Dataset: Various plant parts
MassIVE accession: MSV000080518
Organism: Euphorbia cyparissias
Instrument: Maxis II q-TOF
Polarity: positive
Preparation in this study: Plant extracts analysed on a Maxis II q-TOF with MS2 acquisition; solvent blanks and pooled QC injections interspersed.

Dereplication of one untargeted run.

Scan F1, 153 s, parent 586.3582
**Strong (> 10 %)** 107.0853 [C8H11+]; 105.0696 [C8H9+]; 145.1006 [C11H13+]; 131.0855 [C10H11+]; 93.0697 [C7H9+]; 125.0948 [C8H13O+]; 95.0494 [C6H7O+]; 91.0550 [C7H7+]; 143.0850 [C11H11+]; 133.1019
Call: C30H52NO10+; most likely C30H48O10 as [M+NH4]+. No structure assigned.

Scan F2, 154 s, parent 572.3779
**Strong (> 10 %)** 107.0847 [C8H11+]; 133.1005; 175.1478 [C13H19+]; 145.1009 [C11H13+]; 93.0692 [C7H9+]; 105.0693 [C8H9+]; 159.1163 [C12H15+]; 125.0967 [C8H13O+]; 119.0859 [C9H11+]; 95.0854 [C7H11+]
Call: Level 3: related to the [M+NH4]+ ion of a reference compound, C=C1C(OC2OC(CO)C(O)C(O)C2O)CC2C(C)(C)C(O)CCC2(C)C1CCC(C)=CCO, with +C4H6O (+70.0419 Da). So [M+NH4]+ of C30H50O9. Treat the relationship as a lead only.

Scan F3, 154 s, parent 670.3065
**Strong (> 10 %)** 311.1635 [C20H23O3+]; 293.1521 [C20H21O2+]; 353.1735 [C22H25O4+]; 371.1852 [C22H27O5+]; 413.1952 [C24H29O6+]; 431.2059 [C24H31O7+]; 593.2574 [C30H41O12+ (C2H7NO2 lost)]; 473.2179; 265.1573 [C19H21O+]; 533.2354 [C28H37O10+]
Call: C32H48NO14+; most likely C32H44O14 as [M+NH4]+. No structure assigned.

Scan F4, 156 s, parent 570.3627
**Strong (> 10 %)** 125.0952 [C8H13O+]; 107.0856 [C8H11+]; 145.1013 [C11H13+]; 93.0705 [C7H9+]; 133.0998; 119.0863 [C9H11+]; 95.0490 [C6H7O+]; 131.0851 [C10H11+]; 159.1168 [C12H15+]; 157.0999 [C12H13+]
Call: C30H52NO9+; most likely C30H48O9 as [M+NH4]+. No structure assigned.

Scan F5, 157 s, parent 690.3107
**Strong (> 10 %)** 311.1628 [C20H23O3+]; 371.1833 [C22H27O5+]; 431.2084; 293.1518 [C20H21O2+]; 491.2282 [C26H35O9+]; 283.1716; 329.1735 [C20H25O4+]; 353.1735 [C22H25O4+]; 265.1589 [C19H21O+]; 105.0336 [C7H5O+]
Call: Ion formula C35H48NO13+; adduct and structure open.

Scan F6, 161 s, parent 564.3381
**Strong (> 10 %)** 351.2506 [C21H35O4+]; 269.1767; 259.2064 [C18H27O+]; 229.1422 [C12H21O4+]; 275.1965; 147.1185; 133.0994; 349.2362; 309.2047 [C18H29O4+]; 352.2582
Call: Ion formula C27H50NO11+; adduct and structure open.

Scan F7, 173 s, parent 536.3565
**Strong (> 10 %)** 519.3336 [C30H47O7+ (NH3 lost)]; 467.3158; 485.3254; 501.3254 [C30H45O6+ (H2O + NH3 lost)]; 303.1945 [C19H27O3+]; 109.1009 [C8H13+]; 165.1267 [C11H17O+]; 483.3087 [C30H43O5+ (2 H2O + NH3 lost)]; 147.1170 [C11H15+]; 121.1005
Call: C30H50NO7+; most likely C30H46O7 as [M+NH4]+. No structure assigned.

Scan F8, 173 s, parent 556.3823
**Strong (> 10 %)** 175.1469 [C13H19+]; 133.1011; 107.0849 [C8H11+]; 173.1328 [C13H17+]; 145.1026 [C11H13+]; 109.1005 [C8H13+]; 125.0969 [C8H13O+]; 95.0855 [C7H11+]; 121.1007; 119.0857 [C9H11+]
Call: C30H54NO8+; most likely C30H50O8 as [M+NH4]+. No structure assigned. Class: Prenol lipids.

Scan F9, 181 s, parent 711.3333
**Strong (> 10 %)** 711.3326 [precursor]; 119.0861 [C9H11+]; 80.0598; 661.3536; 95.0981; 301.1747 [C14H25N2O5+]; 260.1812; 158.1160 [C8H16NO2+]; 185.1348; 111.9591
Call: Ion formula C34H51N2O14+; adduct and structure open. Another ion of the same compound would help confirm this.

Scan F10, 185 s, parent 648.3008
**Strong (> 10 %)** 311.1637 [C20H23O3+]; 105.0335 [C7H5O+]; 431.2058 [C24H31O7+]; 283.1689 [C19H23O2+]; 329.1738 [C20H25O4+]; 371.1848 [C22H27O5+]; 265.1587 [C19H21O+]; 613.2633 [C33H41O11+ (H2O + NH3 lost)]; 293.1548 [C20H21O2+]; 353.1735 [C22H25O4+]
Call: C33H46NO12+; most likely C33H42O12 as [M+NH4]+. No structure assigned.

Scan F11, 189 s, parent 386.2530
**Strong (> 10 %)** 245.0862; 191.1396; 105.0689 [C8H9+]; 151.1093; 121.0779; 165.0943; 121.0887; 107.0865 [C8H11+]; 121.0698; 161.1335 [C12H17+]
Call: Ion formula C20H36NO6+; adduct and structure open.

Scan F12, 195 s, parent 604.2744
**Strong (> 10 %)** 105.0333 [C7H5O+]; 299.1642 [C19H23O3+]; 527.2256 [C29H35O9+ (C2H7NO2 lost)]; 327.1602 [C20H23O4+]; 345.1682 [C20H25O5+]; 281.1498 [C19H21O2+]; 467.2045 [C27H31O7+]; 317.1753 [C19H25O4+]; 203.0699 [C12H11O3+]; 151.0750 [C9H11O2+]
Call: C31H42NO11+; most likely C31H38O11 as [M+NH4]+. No structure assigned.

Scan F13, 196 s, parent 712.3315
**Strong (> 10 %)** 313.1755 [C20H25O3+]; 373.1992 [C22H29O5+]; 295.1689 [C20H23O2+]; 355.1901 [C22H27O4+]; 105.0342 [C7H5O+]; 495.2322 [C29H35O7+]; 277.1597 [C20H21O+]; 285.1835 [C19H25O2+]; 555.2574 [C31H39O9+]; 109.1010 [C8H13+]
Call: Ion formula C38H50NO12+; adduct and structure open.

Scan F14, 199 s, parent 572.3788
**Strong (> 10 %)** 107.0851 [C8H11+]; 133.1014; 175.1482 [C13H19+]; 159.1158 [C12H15+]; 105.0699 [C8H9+]; 145.1010 [C11H13+]; 147.1174 [C11H15+]; 93.0709 [C7H9+]; 95.0857 [C7H11+]; 121.1001
Call: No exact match. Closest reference: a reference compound, C=C1C(OC2OC(CO)C(O)C(O)C2O)CC2C(C)(C)C(O)CCC2(C)C1CCC(C)=CCO ([M+NH4]+ 502.3374), shifted by +70.0419 (+C4H6O). Likely C30H50O9, observed as [M+NH4]+. The scaffold is a hypothesis.

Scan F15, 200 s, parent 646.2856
**Strong (> 10 %)** 105.0329 [C7H5O+]; 299.1641 [C19H23O3+]; 203.0703 [C12H11O3+]; 281.1537 [C19H21O2+]; 509.2164 [C29H33O8+]; 327.1587 [C20H23O4+]; 569.2375 [C31H37O10+ (C2H7NO2 lost)]; 175.0749 [C11H11O2+]; 403.1909; 309.1474 [C20H21O3+]
Call: C33H44NO12+; most likely C33H40O12 as [M+NH4]+. No structure assigned.

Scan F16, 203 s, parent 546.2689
**Strong (> 10 %)** 105.0340 [C7H5O+]; 329.1728 [C20H25O4+]; 451.2110 [C27H31O6+ (C2H9NO3 lost)]; 311.1627 [C20H23O3+]; 469.2190 [C27H33O7+ (C2H7NO2 lost)]; 301.1761 [C19H25O3+]; 283.1732 [C12H27O7+]; 347.1824 [C20H27O5+]; 163.0756 [C10H11O2+]; 433.1963 [C27H29O5+]
Call: C29H40NO9+; most likely C29H36O9 as [M+NH4]+. No structure assigned.

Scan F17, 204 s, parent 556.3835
**Strong (> 10 %)** 107.0866 [C8H11+]; 125.0944 [C8H13O+]; 145.1031; 119.0854 [C9H11+]; 159.1169 [C12H15+]; 121.1013; 133.1000; 109.1020 [C8H13+]; 95.0855 [C7H11+]; 175.1475 [C13H19+]
Call: C30H54NO8+; most likely C30H50O8 as [M+NH4]+. No structure assigned.

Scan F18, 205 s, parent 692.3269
**Strong (> 10 %)** 475.2310 [C26H35O8+]; 295.1688 [C20H23O2+]; 355.1898 [C22H27O4+]; 277.1595 [C20H21O+]; 415.2100 [C24H31O6+]; 313.1788 [C20H25O3+]; 105.0333 [C7H5O+]; 657.2904 [C35H45O12+ (H2O + NH3 lost)]; 337.1788 [C22H25O3+]; 457.2209 [C26H33O7+]
Call: C35H50NO13+; most likely C35H46O13 as [M+NH4]+. No structure assigned.

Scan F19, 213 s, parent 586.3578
**Strong (> 10 %)** 105.0693 [C8H9+]; 107.0841 [C8H11+]; 586.3542 [precursor]; 93.0703 [C7H9+]; 109.0653 [C7H9O+]; 131.0872 [C10H11+]; 95.0489 [C6H7O+]; 145.0997 [C11H13+]; 157.1019 [C12H13+]; 95.0857 [C7H11+]
Call: C30H52NO10+; most likely C30H48O10 as [M+NH4]+. No structure assigned.

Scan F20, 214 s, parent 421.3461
**Strong (> 10 %)** 217.1950 [C16H25+]; 421.3436 [precursor]; 215.1783 [C16H23+]; 161.1321 [C12H17+]; 109.1036; 95.0852 [C7H11+]; 159.1172 [C12H15+]; 201.1627 [C15H21+]; 405.3005; 173.1324 [C13H17+]
Call: Ion formula C30H45O+; adduct and structure open.

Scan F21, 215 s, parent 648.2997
**Strong (> 10 %)** 311.1635 [C20H23O3+]; 105.0341 [C7H5O+]; 493.2167; 283.1685 [C19H23O2+]; 329.1743 [C20H25O4+]; 293.1522 [C20H21O2+]; 265.1574 [C19H21O+]; 371.1831 [C22H27O5+]; 613.2634 [C33H41O11+ (H2O + NH3 lost)]; 301.1760 [C19H25O3+]
Call: Ion formula C33H46NO12+; adduct and structure open.

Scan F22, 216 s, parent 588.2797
**Strong (> 10 %)** 449.2154 [C24H33O8+]; 329.1757 [C20H25O4+]; 283.1678 [C19H23O2+]; 301.1784 [C19H25O3+]; 311.1632 [C20H23O3+]; 389.1948 [C22H29O6+]; 371.1866; 105.0339 [C7H5O+]; 205.0858 [C12H13O3+]; 187.0764 [C12H11O2+]
Call: C31H42NO10+; most likely C31H38O10 as [M+NH4]+. No structure assigned.

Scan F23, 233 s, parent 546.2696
**Strong (> 10 %)** 329.1736 [C20H25O4+]; 105.0337 [C7H5O+]; 451.2113 [C27H31O6+ (C2H9NO3 lost)]; 469.2235 [C27H33O7+ (C2H7NO2 lost)]; 311.1656 [C20H23O3+]; 347.1868 [C20H27O5+]; 301.1806 [C19H25O3+]; 283.1668 [C19H23O2+]; 433.1997 [C27H29O5+]; 163.0768 [C10H11O2+]
Call: C29H40NO9+; most likely C29H36O9 as [M+NH4]+. No structure assigned.

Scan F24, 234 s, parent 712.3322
**Strong (> 10 %)** 313.1804 [C20H25O3+]; 373.2004 [C22H29O5+]; 295.1685 [C20H23O2+]; 105.0335 [C7H5O+]; 495.2386; 355.1902 [C22H27O4+]; 285.1864 [C19H25O2+]; 277.1557 [C20H21O+]; 267.1741 [C19H23O+]; 477.2255 [C29H33O6+]
Call: C38H50NO12+; most likely C38H46O12 as [M+NH4]+. No structure assigned.

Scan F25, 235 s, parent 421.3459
**Strong (> 10 %)** 217.1946 [C16H25+]; 421.3466 [precursor]; 215.1795 [C16H23+]; 201.1620 [C15H21+]; 109.1018 [C8H13+]; 187.1496 [C14H19+]; 189.1606; 175.1510; 218.1985; 147.1170 [C11H15+]
Call: Ion formula C30H45O+; adduct and structure open.

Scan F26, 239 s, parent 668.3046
**Strong (> 10 %)** 105.0334 [C7H5O+]; 311.1642 [C20H23O3+]; 329.1732 [C20H25O4+]; 451.2119; 283.1710 [C19H23O2+]; 433.1980 [C27H29O5+]; 389.1933 [C22H29O6+]; 265.1601 [C19H21O+]; 511.2350 [C29H35O8+]; 633.2700 [C36H41O10+ (H2O + NH3 lost)]
Call: C36H46NO11+; most likely C36H42O11 as [M+NH4]+. No structure assigned.

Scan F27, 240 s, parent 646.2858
**Strong (> 10 %)** 105.0336 [C7H5O+]; 327.1593 [C20H23O4+]; 299.1637 [C19H23O3+]; 281.1523 [C19H21O2+]; 387.1797 [C22H27O6+]; 507.2207 [C26H35O10+]; 309.1455 [C20H21O3+]; 551.2319 [C31H35O9+ (C2H9NO3 lost)]; 203.0706 [C12H11O3+]; 345.1711
Call: C33H44NO12+; most likely C33H40O12 as [M+NH4]+. No structure assigned.

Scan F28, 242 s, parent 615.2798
**Strong (> 10 %)** 313.1775 [C20H25O3+]; 295.1675 [C20H23O2+]; 105.0324 [C7H5O+]; 373.2001 [C22H29O5+]; 285.1848 [C19H25O2+]; 217.0858 [C13H13O3+]; 161.1012; 133.1004; 267.1709 [C19H23O+]; 189.0891 [C12H13O2+]
Call: Ion formula C33H43O11+; adduct and structure open.

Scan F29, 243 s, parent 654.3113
**Strong (> 10 %)** 295.1682 [C20H23O2+]; 277.1580 [C20H21O+]; 355.1885 [C22H27O4+]; 337.1778 [C22H25O3+]; 267.1729 [C19H23O+]; 577.2574 [C30H41O11+ (C2H7NO2 lost)]; 397.2017; 415.2133; 313.1766 [C20H25O3+]; 457.2216
Call: C32H48NO13+; most likely C32H44O13 as [M+NH4]+. No structure assigned.

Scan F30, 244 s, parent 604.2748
**Strong (> 10 %)** 105.0337 [C7H5O+]; 327.1563 [C20H23O4+]; 299.1596; 165.0883; 345.1710; 317.1770; 387.1810; 309.1440; 229.1489; 175.0754 [C11H11O2+]
Call: Ion formula C31H42NO11+; adduct and structure open.

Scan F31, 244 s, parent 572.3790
**Strong (> 10 %)** 105.0334 [C7H5O+]; 133.0999; 105.0702 [C8H9+]; 107.0861 [C8H11+]; 93.0700 [C7H9+]; 109.1023 [C8H13+]; 159.1159 [C12H15+]; 95.0858 [C7H11+]; 157.1007 [C12H13+]; 131.0856 [C10H11+]
Call: C30H54NO9+; most likely C30H50O9 as [M+NH4]+. No structure assigned.

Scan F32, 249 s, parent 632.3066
**Strong (> 10 %)** 313.1799 [C20H25O3+]; 373.1996 [C22H29O5+]; 295.1685 [C20H23O2+]; 355.1906 [C22H27O4+]; 493.2400 [C26H37O9+]; 105.0331 [C7H5O+]; 433.2227 [C24H33O7+]; 267.1740 [C19H23O+]; 415.2097 [C24H31O6+]; 285.1843 [C19H25O2+]
Call: C33H46NO11+; most likely C33H42O11 as [M+NH4]+. No structure assigned.

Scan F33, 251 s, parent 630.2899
**Strong (> 10 %)** 491.2272 [C26H35O9+]; 283.1681 [C19H23O2+]; 311.1632 [C20H23O3+]; 329.1734 [C20H25O4+]; 389.1959 [C22H29O6+]; 431.2052 [C24H31O7+]; 301.1790 [C19H25O3+]; 187.0747 [C12H11O2+]; 371.1835 [C22H27O5+]; 105.0334 [C7H5O+]
Call: C33H44NO11+; most likely C33H40O11 as [M+NH4]+. No structure assigned. Class: Prenol lipids.

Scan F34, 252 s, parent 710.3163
**Strong (> 10 %)** 329.1744 [C20H25O4+]; 311.1633 [C20H23O3+]; 449.2163 [C24H33O8+]; 371.1840 [C22H27O5+]; 283.1667 [C19H23O2+]; 389.1942 [C22H29O6+]; 431.2073; 293.1522 [C20H21O2+]; 301.1766 [C19H25O3+]; 265.1580 [C19H21O+]
Call: C38H48NO12+; most likely C38H44O12 as [M+NH4]+. No structure assigned.

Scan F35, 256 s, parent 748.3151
**Strong (> 10 %)** 309.1487 [C20H21O3+]; 429.1909; 369.1697 [C22H25O5+]; 489.2100 [C26H33O9+]; 291.1371 [C20H19O2+]; 549.2320 [C28H37O11+]; 281.1532 [C19H21O2+]; 327.1590 [C20H23O4+]; 447.1997 [C24H31O8+]; 671.2676 [C35H43O13+ (C2H7NO2 lost)]
Call: Ion formula C37H50NO15+; adduct and structure open.

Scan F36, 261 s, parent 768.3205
**Strong (> 10 %)** 507.2182 [C26H35O10+]; 447.2023; 309.1486 [C20H21O3+]; 327.1588 [C20H23O4+]; 369.1687 [C22H25O5+]; 387.1819; 281.1542 [C19H21O2+]; 429.1893 [C24H29O7+]; 291.1378 [C20H19O2+]; 629.2595 [C33H41O12+]
Call: C40H50NO14+; most likely C40H46O14 as [M+NH4]+. No structure assigned.

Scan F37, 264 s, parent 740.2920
**Strong (> 10 %)** 479.1911 [C24H31O10+]; 359.1483 [C20H23O6+]; 341.1379 [C20H21O5+]; 401.1600; 601.2286; 313.1420 [C19H21O4+]; 175.0757 [C11H11O2+]; 419.1699; 201.0551 [C12H9O3+]; 295.1319 [C19H19O3+]
Call: C38H42O14, [M+NH4]+: Kansuinine B or an isomer (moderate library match). C=C1C(OC(=O)c2ccccc2)C(O)C(=O)C(C)(C)C2OC2C(C)C(=O)C2(OC(C)=O)C(C1OC(=O)c1ccccc1)C(OC(C)=O)C(C)(O)C2O

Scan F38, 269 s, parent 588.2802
**Strong (> 10 %)** 105.0335 [C7H5O+]; 511.2325 [C29H35O8+ (C2H7NO2 lost)]; 553.2433 [C31H37O9+ (H2O + NH3 lost)]; 329.1739 [C20H25O4+]; 311.1628 [C20H23O3+]; 327.1226 [C19H19O5+]; 283.1696 [C19H23O2+]; 205.0857 [C12H13O3+]; 293.1531 [C20H21O2+]; 301.1800 [C19H25O3+]
Call: C31H42NO10+; most likely C31H38O10 as [M+NH4]+. No structure assigned.
